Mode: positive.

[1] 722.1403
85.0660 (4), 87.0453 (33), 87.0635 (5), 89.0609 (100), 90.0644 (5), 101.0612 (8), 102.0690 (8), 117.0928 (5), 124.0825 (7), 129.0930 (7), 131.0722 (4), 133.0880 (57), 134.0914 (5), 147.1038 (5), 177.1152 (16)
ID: No annotation. Retention 480 s.

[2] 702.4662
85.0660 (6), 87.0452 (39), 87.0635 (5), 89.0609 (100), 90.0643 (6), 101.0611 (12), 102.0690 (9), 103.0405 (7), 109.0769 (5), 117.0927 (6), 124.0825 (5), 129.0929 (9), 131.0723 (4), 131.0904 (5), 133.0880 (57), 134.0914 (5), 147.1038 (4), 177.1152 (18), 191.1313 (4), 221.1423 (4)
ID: No confident match or formula. Retention 502 s.

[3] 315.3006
58.0651 (23, C3H8N+), 70.0650 (100, C4H8N+), 88.0755 (26, C4H10NO+), 268.2635 (52, C17H34NO+ (CH5NO lost)), 297.2901 (12, C18H37N2O+ (H2O lost))
ID: Ion C18H39N2O2+, likely [M+H]+ of C18H38N2O2; structure open. Retention 531 s.

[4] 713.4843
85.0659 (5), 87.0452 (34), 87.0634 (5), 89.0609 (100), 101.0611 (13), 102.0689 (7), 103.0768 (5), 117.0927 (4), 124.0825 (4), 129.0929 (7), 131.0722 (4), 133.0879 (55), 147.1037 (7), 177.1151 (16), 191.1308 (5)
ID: Unknown. Retention 511 s.

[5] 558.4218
73.0282 (72, C3H5O2+), 73.0645 (5, C4H9O+), 80.0542 (11), 87.0438 (37, C4H7O2+), 89.0594 (100, C4H9O2+), 90.0629 (5), 97.0646 (4, C6H9O+), 99.0802 (5, C6H11O+), 101.0595 (13, C5H9O2+), 102.0673 (17), 115.0752 (13, C6H11O2+), 117.0908 (71, C6H13O2+), 124.0804 (8), 129.0907 (4, C7H13O2+), 133.0858 (55), 147.1014 (4, C7H15O3+), 175.1330 (32, C9H19O3+), 177.1122 (17, C8H17O4+), 233.1753 (17, C12H25O4+)
ID: Ion C27H60NO10+, likely [M+NH4]+ of C27H56O10; structure open. Retention 501 s.

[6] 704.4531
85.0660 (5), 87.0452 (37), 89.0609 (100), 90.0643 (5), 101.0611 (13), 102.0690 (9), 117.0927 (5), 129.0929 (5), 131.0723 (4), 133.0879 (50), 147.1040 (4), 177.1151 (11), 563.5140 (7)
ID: Unknown. Retention 517 s.

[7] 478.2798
73.0282 (17, C3H5O2+), 74.0598 (18, C3H8NO+), 87.0438 (20, C4H7O2+), 89.0595 (100), 98.0598 (10, C5H8NO+), 101.0595 (7, C5H9O2+), 103.0751 (7, C5H11O2+), 110.0963 (6, C7H12N+), 128.1068 (19, C7H14NO+), 133.0858 (48), 147.1016 (8, C7H15O3+), 154.0864 (4, C8H12NO2+), 159.1170 (6, C12H15+), 177.1123 (10), 185.1325 (4, C14H17+), 191.1282 (4, C9H19O4+), 318.2072 (11, C19H28NO3+), 380.2449 (4), 460.2701 (7, C26H38NO6+ (H2O lost))
ID: Ion C26H40NO7+, likely [M+H]+ of C26H39NO7; structure open. Retention 419 s.

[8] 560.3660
73.0282 (16, C3H5O2+), 73.0646 (4, C4H9O+), 87.0438 (26, C4H7O2+), 89.0594 (83, C4H9O2+), 101.0595 (7, C5H9O2+), 103.0387 (100, C4H7O3+), 103.0750 (6, C5H11O2+), 117.0544 (16, C5H9O3+), 131.0702 (5, C6H11O3+), 133.0858 (46), 147.0651 (5, C6H11O4+), 147.1014 (4, C7H15O3+), 177.1122 (14, C8H17O4+)
ID: Ion C25H54NO12+, likely [M+NH4]+ of C25H50O12; structure open. Retention 431 s.
Structure candidates for C25H50O12 [M+NH4]+, most likely first: COCCOCCOCCOCCOCCOCCOCCOCCOCCOCC(=O)OC(C)(C)C: 23% | CC(C)(C)OC(=O)CCOCCOCCOCCOCCOCCOCCOCCOCCOCCO: 17% | COC(=O)CCOCCOCCOCCOCCOCCOCCOCCOCCOCCOC(C)C: 6% | not listed: 54%

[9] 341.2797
70.0650 (48, C4H8N+), 71.0490 (9, C4H7O+), 71.0683 (9), 115.0865 (100, C5H11N2O+), 116.0705 (8, C5H10NO2+), 116.0900 (34), 158.0813 (10, C7H12NO3+)
ID: The ion is C19H37N2O3+. Retention 488 s.
Structure candidates for C19H38N2O4 [M+H-H2O]+, most likely first: 3-hydroxytetradecanoyl ornithine, CCCCCCCCCCCC(O)CC(=O)NC(CCCN)C(=O)O: 30% | not listed: 70%

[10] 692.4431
87.0438 (32, C4H7O2+), 89.0595 (84, C4H9O2+), 101.0595 (9, C5H9O2+), 103.0388 (100, C4H7O3+), 103.0751 (7, C5H11O2+), 117.0545 (7, C5H9O3+), 129.0909 (4, C7H13O2+), 131.0702 (6, C6H11O3+), 133.0858 (48), 147.0652 (7, C6H11O4+), 147.1015 (5, C7H15O3+), 177.1123 (12, C8H17O4+)
ID: Ion C31H66NO15+, likely [M+NH4]+ of C31H62O15; structure open. Retention 442 s.
Structure candidates for C31H62O15 [M+NH4]+, most likely first: COCCOCCOCCOCCOCCOCCOCCOCCOCCOCCOCCOCCOCC(=O)OC(C)(C)C: 12% | COC(=O)CCOCCOCCOCCOCCOCCOCCOCCOCCOCCOCCOCCOCCOC(C)C: 12% | CC(C)(C)OC(=O)CCOCCOCCOCCOCCOCCOCCOCCOCCOCCOCCOCCOCCO: 12% | not listed: 64%

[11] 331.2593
70.0650 (48, C4H8N+), 115.0864 (100, C5H11N2O+), 116.0705 (13, C5H10NO2+)
ID: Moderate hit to 3-hydroxylauroyl ornithine, CCCCCCCCCC(O)CC(=O)NC(CCCN)C(=O)O; C17H34N2O4 as [M+H]+. The formula is firmer than the structure. The spectrum does not place double bonds or branches. Retention 413 s.

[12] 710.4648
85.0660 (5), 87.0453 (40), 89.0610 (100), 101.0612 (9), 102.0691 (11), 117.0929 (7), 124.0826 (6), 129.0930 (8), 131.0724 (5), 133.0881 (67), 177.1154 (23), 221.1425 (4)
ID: Unknown. Retention 512 s.

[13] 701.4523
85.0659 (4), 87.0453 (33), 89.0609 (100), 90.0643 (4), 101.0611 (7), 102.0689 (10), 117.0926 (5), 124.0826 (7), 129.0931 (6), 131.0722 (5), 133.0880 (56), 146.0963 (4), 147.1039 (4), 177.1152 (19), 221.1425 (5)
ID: No annotation. Retention 487 s.

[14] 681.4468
80.0541 (11), 87.0438 (41, C4H7O2+), 89.0594 (100), 101.0594 (9, C5H9O2+), 102.0673 (11), 117.0907 (6, C6H13O2+), 124.0804 (6), 129.0908 (6, C7H13O2+), 131.0700 (5, C6H11O3+), 133.0858 (65), 146.0935 (6), 177.1122 (22), 221.1387 (5)
ID: The ion is C36H67NaO8P+. This ion alone may not settle the call. Retention 499 s.

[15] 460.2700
67.0539 (7, C5H7+), 73.0280 (42, C3H5O2+), 79.0537 (7, C6H7+), 81.0331 (7, C5H5O+), 81.0694 (9, C6H9+), 83.0486 (8, C5H7O+), 87.0436 (15, C4H7O2+), 89.0592 (46), 93.0695 (12, C7H9+), 95.0849 (7, C7H11+), 98.0595 (64, C5H8NO+), 99.0437 (8, C5H7O2+), 105.0693 (11, C8H9+), 107.0850 (10, C8H11+), 110.0959 (16, C7H12N+), 119.0849 (10, C9H11+), 128.1064 (11, C7H14NO+), 131.0853 (9, C10H11+), 133.0854 (23), 133.1006 (7), 136.0751 (11, C8H10NO+), 141.0542 (6, C7H9O3+), 143.0852 (8, C11H11+), 145.1006 (14, C11H13+), 147.1161 (6, C11H15+), 150.0908 (9, C9H12NO+), 154.0857 (42, C8H12NO2+), 157.1004 (12, C12H13+), 159.1162 (15, C12H15+), 180.1376 (17, C11H18NO+), 183.1163 (6, C14H15+), 185.1319 (6, C14H17+), 199.1475 (6, C15H19+), 208.1328 (26, C12H18NO2+), 318.2056 (7, C19H28NO3+), 460.2686 (100, precursor)
ID: The ion is C26H38NO6+. Retention 503 s.

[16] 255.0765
154.0651 (5, C11H8N+), 181.0761 (48, C12H9N2+ (C2H2O3 lost)), 209.0711 (9, C13H9N2O+ (CH2O2 lost)), 227.0816 (100, C13H11N2O2+ (CO lost)), 255.0765 (25, precursor)
ID: Ion C14H11N2O3+, likely [M+H]+ of C14H10N2O3; structure open. Retention 420 s.
Structure candidates for C14H10N2O3 [M+H]+, most likely first: 9H-Pyrido(3,4-b)indole-3-carboxylic acid, 1-acetyl-, CC(=O)c1nc(C(=O)O)cc2c1[nH]c1ccccc12: 15% | O=C(O)c1cc2c([nH]c3ccccc32)c(C=CO)n1 (in silico): 5% | 5-methyl-4-oxo-1H-1,10-phenanthroline-2-carboxylic acid, Cc1cc2cccnc2c2[nH]c(C(=O)O)cc(=O)c12: 3% | not listed: 77%

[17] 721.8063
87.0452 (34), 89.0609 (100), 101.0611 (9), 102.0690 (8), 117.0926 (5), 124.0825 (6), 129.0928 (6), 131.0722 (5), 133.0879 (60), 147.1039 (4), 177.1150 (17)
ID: Unassigned. Retention 480 s.

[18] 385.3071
70.0650 (41, C4H8N+), 115.0866 (100, C5H11N2O+), 116.0706 (13, C5H10NO2+)
ID: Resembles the [M+H]+ spectrum of FA 16:1 amide of ornithine (m/z 369.3112); the precursor differs by +O. (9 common, 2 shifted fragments) That gives C21H40N2O4 ([M+H]+). Probably an extra oxygen (hydroxylated or oxidized form); the site is not known. Retention 511 s.

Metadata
Species: Burkholderia
Acquired on: Orbitrap ID-X
Extract: XAD resin
Medium: M20
Method: Orbitrap ID-X LC-MS/MS
Data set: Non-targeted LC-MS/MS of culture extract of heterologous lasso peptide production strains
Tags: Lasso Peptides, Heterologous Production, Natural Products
